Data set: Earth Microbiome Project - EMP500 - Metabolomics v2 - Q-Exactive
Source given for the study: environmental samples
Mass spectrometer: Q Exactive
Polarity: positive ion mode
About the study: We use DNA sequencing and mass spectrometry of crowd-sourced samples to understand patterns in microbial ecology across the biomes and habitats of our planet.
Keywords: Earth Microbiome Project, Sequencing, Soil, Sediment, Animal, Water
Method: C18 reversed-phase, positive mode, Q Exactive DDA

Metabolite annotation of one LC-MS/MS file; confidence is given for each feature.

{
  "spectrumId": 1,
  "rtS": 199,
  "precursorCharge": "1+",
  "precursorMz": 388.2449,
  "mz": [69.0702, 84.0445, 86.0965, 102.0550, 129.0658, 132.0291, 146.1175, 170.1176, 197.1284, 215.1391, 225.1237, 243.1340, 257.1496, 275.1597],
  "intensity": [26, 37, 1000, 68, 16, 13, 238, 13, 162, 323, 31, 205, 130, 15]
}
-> Ion C18H34N3O6+, likely [M+H]+ of C18H33N3O6; structure open. Likely class: Polypeptides.
Peak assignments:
- 86.0965 = C5H12N+
- 102.0550 = C4H8NO2+
- 146.1175 = C7H16NO2+
- 197.1284 = C10H17N2O2+
- 215.1391 = C10H19N2O3+
- 243.1340 = C11H19N2O4+
- 257.1496 = C12H21N2O4+

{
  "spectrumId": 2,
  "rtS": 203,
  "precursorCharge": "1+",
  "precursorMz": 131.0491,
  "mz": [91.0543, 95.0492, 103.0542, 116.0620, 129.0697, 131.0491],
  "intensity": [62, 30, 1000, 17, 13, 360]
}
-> The ion is C9H7O+.
Possible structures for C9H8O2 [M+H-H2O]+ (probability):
- Cinnamic acid, O=C(O)C=Cc1ccccc1: 22%
- not listed: 78%
Peak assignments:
- 103.0542 = C8H7+ (loss of CO)
- 131.0491 = C9H7O+ precursor

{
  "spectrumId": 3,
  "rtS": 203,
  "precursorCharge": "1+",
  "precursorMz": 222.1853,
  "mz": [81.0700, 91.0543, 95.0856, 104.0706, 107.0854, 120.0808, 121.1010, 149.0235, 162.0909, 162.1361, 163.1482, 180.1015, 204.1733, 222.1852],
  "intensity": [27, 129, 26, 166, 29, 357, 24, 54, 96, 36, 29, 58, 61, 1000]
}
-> The ion is C14H24NO+.
Possible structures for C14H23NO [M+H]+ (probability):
- N-(3,5-dimethyl-1-adamantyl)acetamide, CC(=O)NC12CC3CC(C)(CC(C)(C3)C1)C2: 14%
- not listed: 86%
Peak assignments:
- 81.0700 = C6H9+
- 91.0543 = C7H7+
- 95.0856 = C7H11+
- 107.0854 = C8H11+
- 120.0808 = C8H10N+
- 163.1482 = C12H19+ (loss of C2H5NO)
- 222.1852 = C14H24NO+ precursor
